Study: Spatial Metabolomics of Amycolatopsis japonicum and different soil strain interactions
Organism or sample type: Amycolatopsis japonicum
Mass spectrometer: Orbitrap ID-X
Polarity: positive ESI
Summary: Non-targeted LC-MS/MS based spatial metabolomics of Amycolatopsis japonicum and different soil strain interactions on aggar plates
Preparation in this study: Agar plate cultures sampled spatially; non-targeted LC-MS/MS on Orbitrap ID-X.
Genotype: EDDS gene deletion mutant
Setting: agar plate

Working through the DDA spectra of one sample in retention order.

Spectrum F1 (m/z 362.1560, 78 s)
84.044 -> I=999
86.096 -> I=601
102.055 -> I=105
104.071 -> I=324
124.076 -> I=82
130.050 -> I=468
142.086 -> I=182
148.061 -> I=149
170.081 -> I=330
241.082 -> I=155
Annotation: Ion C14H24N3O8+, likely [M+H]+ of C14H23N3O8; structure open. Class: Carboxylic acids and derivatives. Confidence 0.98.
Peak formulas, by exact mass: 241.082: C10H13N2O5+; 170.081: C8H12NO3+; 148.061: C5H10NO4+; 142.086: C7H12NO2+; 130.050: C5H8NO3+; 124.076: C7H10NO+; 104.071: C4H10NO2+; 102.055: C4H8NO2+; 86.096: C5H12N+; 84.044: C4H6NO+

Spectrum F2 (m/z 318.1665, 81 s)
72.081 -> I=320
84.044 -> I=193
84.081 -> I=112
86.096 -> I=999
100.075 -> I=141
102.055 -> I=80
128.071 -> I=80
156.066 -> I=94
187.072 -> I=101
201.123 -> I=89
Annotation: Ion C13H24N3O6+, likely [M+H]+ of C13H23N3O6; structure open. Confidence 0.95.
Peak formulas, by exact mass: 201.123: C9H17N2O3+; 187.072: C7H11N2O4+; 156.066: C7H10NO3+; 128.071: C6H10NO2+; 102.055: C4H8NO2+; 100.075: C5H10NO+; 86.096: C5H12N+; 84.081: C5H10N+; 84.044: C4H6NO+; 72.081: C4H10N+

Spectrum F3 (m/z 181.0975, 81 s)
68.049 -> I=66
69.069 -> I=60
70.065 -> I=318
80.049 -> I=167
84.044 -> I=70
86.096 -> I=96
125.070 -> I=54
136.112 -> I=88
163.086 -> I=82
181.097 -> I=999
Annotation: Composition C9H13N2O2+; not identified further. Confidence 1.00.
Peak formulas, by exact mass: 181.097: C9H13N2O2+ precursor; 163.086: C9H11N2O+; 125.070: C6H9N2O+; 84.044: C4H6NO+; 80.049: C5H6N+; 70.065: C4H8N+; 69.069: C5H9+; 68.049: C4H6N+

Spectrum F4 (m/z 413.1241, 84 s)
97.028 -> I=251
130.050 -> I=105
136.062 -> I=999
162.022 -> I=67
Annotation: Ion C15H21N6O6S+, likely [M+H]+ of C15H20N6O6S; structure open. Class: 5'-deoxyribonucleosides. Confidence 0.99.
Chance of each structure for C15H20N6O6S [M+H]+: CC(=O)NC(CSCC1OC(n2cnc3c(N)ncnc32)C(O)C1O)C(=O)O (in silico): 0.22; not listed: 0.78
Peak formulas, by exact mass: 162.022: C5H8NO3S+; 136.062: C5H6N5+; 130.050: C5H8NO3+; 97.028: C5H5O2+

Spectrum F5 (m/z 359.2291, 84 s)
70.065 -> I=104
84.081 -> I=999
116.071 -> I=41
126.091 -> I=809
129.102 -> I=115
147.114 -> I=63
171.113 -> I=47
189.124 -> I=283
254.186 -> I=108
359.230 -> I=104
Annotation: Ion C16H31N4O5+, likely [M+H]+ of C16H30N4O5; structure open. Confidence 0.96.
Peak formulas, by exact mass: 359.230: C16H31N4O5+ precursor; 254.186: C13H24N3O2+; 189.124: C8H17N2O3+; 171.113: C8H15N2O2+; 129.102: C6H13N2O+; 126.091: C7H12NO+; 116.071: C5H10NO2+; 84.081: C5H10N+; 70.065: C4H8N+

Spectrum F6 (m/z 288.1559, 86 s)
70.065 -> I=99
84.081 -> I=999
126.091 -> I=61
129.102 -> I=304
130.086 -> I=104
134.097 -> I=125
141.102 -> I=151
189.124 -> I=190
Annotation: Ion C12H22N3O5+, likely [M+H]+ of C12H21N3O5; structure open. Class: Carboxylic acids and derivatives. Confidence 1.00.
Chance of each structure for C12H21N3O5 [M+H]+: CC(=O)NCC(=O)NCCCCC(NC(C)=O)C(=O)O (in silico): 0.15; CC(=O)NCCCCC(NC(=O)CNC(C)=O)C(=O)O (in silico): 0.04; not listed: 0.81
Peak formulas, by exact mass: 189.124: C8H17N2O3+; 141.102: C7H13N2O+; 134.097: C9H12N+; 130.086: C6H12NO2+; 129.102: C6H13N2O+; 126.091: C7H12NO+; 84.081: C5H10N+; 70.065: C4H8N+

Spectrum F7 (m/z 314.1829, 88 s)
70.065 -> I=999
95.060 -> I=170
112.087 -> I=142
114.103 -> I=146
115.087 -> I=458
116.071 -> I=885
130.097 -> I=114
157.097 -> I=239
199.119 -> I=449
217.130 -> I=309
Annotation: Ion C13H24N5O4+, likely [M+H]+ of C13H23N5O4; structure open. Class: Polypeptides. Confidence 0.98.
Chance of each structure for C13H23N5O4 [M+H]+: CC(=O)NC(CCCNC(=N)N)C(=O)N1CCCC1C(=O)O (in silico): 0.21; not listed: 0.79
Peak formulas, by exact mass: 217.130: C8H17N4O3+; 199.119: C8H15N4O2+; 157.097: C7H13N2O2+; 130.097: C5H12N3O+; 116.071: C5H10NO2+; 115.087: C5H11N2O+; 114.103: C5H12N3+; 112.087: C5H10N3+; 95.060: C5H7N2+; 70.065: C4H8N+

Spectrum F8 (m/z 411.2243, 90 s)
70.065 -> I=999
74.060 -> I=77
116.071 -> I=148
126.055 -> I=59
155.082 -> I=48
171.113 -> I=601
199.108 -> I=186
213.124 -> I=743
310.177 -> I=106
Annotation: Ion C19H31N4O6+, likely [M+H]+ of C19H30N4O6; structure open. Class: Polypeptides. Confidence 1.00.
Chance of each structure for C19H30N4O6 [M+H]+: CC(O)C(N)C(=O)N1CCCC1C(=O)N1CCCC1C(=O)N1CCCC1C(=O)O (in silico): 0.22; not listed: 0.78
Peak formulas, by exact mass: 310.177: C17H26O5+•; 213.124: C10H17N2O3+; 199.108: C9H15N2O3+; 171.113: C8H15N2O2+; 155.082: C7H11N2O2+; 126.055: C6H8NO2+; 116.071: C5H10NO2+; 74.060: C3H8NO+; 70.065: C4H8N+
